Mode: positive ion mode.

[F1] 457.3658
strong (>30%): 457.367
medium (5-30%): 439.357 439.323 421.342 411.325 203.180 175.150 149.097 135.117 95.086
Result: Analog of Soyaspongenol C (CC1(C)C=CC2(C)CCC3(C)C(=CCC4C5(C)CCC(O)C(C)(CO)C5CCC43C)C2C1); mass difference +15.9949, +O. That gives C30H48O3 ([M+H]+). Treat the relationship as a lead only. Eluted at 7.2 min.
Assigned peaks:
  m/z 95.086 C7H11+
  m/z 135.117 C10H15+
  m/z 149.097 C10H13O+
  m/z 175.150 C13H19+
  m/z 203.180 C15H23+
  m/z 439.357 C30H47O2+
  m/z 457.367 precursor

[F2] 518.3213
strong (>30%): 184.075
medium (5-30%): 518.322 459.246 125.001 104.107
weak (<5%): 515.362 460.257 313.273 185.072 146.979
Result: The ion is C24H50NNaO7P+. Class: Glycerophospholipids. (p = 1.00). Eluted at 7.6 min.
Assigned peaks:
  m/z 104.107 C5H14NO+
  m/z 459.246 C21H41NaO7P+
  m/z 518.322 precursor

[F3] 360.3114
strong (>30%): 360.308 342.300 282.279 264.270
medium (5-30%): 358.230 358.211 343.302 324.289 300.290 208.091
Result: The ion is C20H42NO4+. (p = 0.97). Eluted at 7.7 min.
Assigned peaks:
  m/z 264.270 C18H34N+
  m/z 282.279 C18H36NO+
  m/z 300.290 C18H38NO2+
  m/z 324.289 C20H38NO2+
  m/z 342.300 C20H40NO3+
  m/z 360.308 precursor

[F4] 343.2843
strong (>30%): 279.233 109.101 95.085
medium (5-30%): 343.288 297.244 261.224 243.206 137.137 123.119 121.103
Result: Ion C20H39O4+, likely [M+H]+ of C20H38O4; structure open. Class: Fatty Acyls. (p = 0.79). Eluted at 7.8 min.
Assigned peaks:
  m/z 95.085 C7H11+
  m/z 109.101 C8H13+
  m/z 121.103 C9H13+
  m/z 261.224 C18H29O+
  m/z 279.233 C18H31O2+
  m/z 297.244 C18H33O3+
  m/z 343.288 precursor

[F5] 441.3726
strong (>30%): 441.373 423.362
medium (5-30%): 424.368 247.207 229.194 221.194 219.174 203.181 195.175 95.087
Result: The ion is C30H49O2+. (p = 1.00). Eluted at 8.3 min.
Assigned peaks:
  m/z 95.087 C7H11+
  m/z 195.175 C13H23O+
  m/z 203.181 C15H23+
  m/z 219.174 C15H23O+
  m/z 229.194 C17H25+
  m/z 247.207 C17H27O+
  m/z 423.362 C30H47O+
  m/z 441.373 precursor

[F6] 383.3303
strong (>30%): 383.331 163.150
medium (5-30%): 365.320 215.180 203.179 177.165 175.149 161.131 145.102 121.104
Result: The ion is C27H43O+. (p = 1.00). Eluted at 8.5 min.
Assigned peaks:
  m/z 145.102 C11H13+
  m/z 163.150 C12H19+
  m/z 175.149 C13H19+
  m/z 177.165 C13H21+
  m/z 203.179 C15H23+
  m/z 215.180 C16H23+
  m/z 365.320 C27H41+
  m/z 383.331 precursor

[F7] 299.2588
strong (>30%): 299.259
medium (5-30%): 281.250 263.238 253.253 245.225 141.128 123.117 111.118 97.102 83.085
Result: The ion is C18H35O3+. (p = 1.00). Eluted at 8.7 min.
Assigned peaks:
  m/z 83.085 C6H11+
  m/z 97.102 C7H13+
  m/z 111.118 C8H15+
  m/z 123.117 C9H15+
  m/z 141.128 C9H17O+
  m/z 245.225 C18H29+
  m/z 253.253 C17H33O+
  m/z 263.238 C18H31O+
  m/z 281.250 C18H33O2+
  m/z 299.259 precursor

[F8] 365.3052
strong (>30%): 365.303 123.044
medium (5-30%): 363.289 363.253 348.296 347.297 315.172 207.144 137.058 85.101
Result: The ion is C23H41O3+. (p = 0.92). Eluted at 8.7 min.
Assigned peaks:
  m/z 85.101 C6H13+
  m/z 123.044 C7H7O2+
  m/z 347.297 C23H39O2+
  m/z 365.303 precursor

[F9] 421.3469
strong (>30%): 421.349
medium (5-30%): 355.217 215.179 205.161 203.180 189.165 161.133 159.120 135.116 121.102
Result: Tentative composition C30H45O+. (p = 0.87). Eluted at 8.8 min.
Assigned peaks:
  m/z 121.102 C9H13+
  m/z 135.116 C10H15+
  m/z 161.133 C12H17+
  m/z 189.165 C14H21+
  m/z 203.180 C15H23+
  m/z 205.161 C14H21O+
  m/z 215.179 C16H23+
  m/z 421.349 precursor

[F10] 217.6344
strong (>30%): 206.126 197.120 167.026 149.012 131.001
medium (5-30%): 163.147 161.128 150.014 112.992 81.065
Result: No annotation. Eluted at 9.0 min.

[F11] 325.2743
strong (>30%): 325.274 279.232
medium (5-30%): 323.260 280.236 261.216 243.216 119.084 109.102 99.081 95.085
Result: The ion is C20H37O3+. (p = 0.92). Eluted at 10.2 min.
Assigned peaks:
  m/z 95.085 C7H11+
  m/z 99.081 C6H11O+
  m/z 109.102 C8H13+
  m/z 279.232 C18H31O2+
  m/z 325.274 precursor

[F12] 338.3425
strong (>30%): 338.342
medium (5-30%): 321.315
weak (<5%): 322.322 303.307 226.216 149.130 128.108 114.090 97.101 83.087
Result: The ion is C22H44NO+. Class: Fatty Acyls. (p = 1.00). Eluted at 11.5 min.
Assigned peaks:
  m/z 83.087 C6H11+
  m/z 97.101 C7H13+
  m/z 114.090 C6H12NO+
  m/z 128.108 C7H14NO+
  m/z 226.216 C14H28NO+
  m/z 303.307 C22H39+
  m/z 321.315 C22H41O+
  m/z 338.342 precursor

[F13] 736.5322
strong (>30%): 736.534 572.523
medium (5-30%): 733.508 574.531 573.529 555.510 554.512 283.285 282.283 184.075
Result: ether phosphatidylcholine; PC O-34:6; C42H74NO7P; [M+H]+. Eluted at 11.9 min.

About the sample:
Source: Mus musculus
Mass spectrometer: maXis
Study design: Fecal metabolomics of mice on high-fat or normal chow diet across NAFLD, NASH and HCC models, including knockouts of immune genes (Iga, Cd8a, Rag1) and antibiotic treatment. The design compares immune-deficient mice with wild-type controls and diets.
This injection: extract: ethanol-water (9:1); health: FVB, CD8ko; time: 2-4 months; method: reverse phase C18, ESI positive, maXis Impact HD; strain: FVB; genotype: Cd8a knockout; antibiotics: none; treatment: normal chow diet; material: feces
Project: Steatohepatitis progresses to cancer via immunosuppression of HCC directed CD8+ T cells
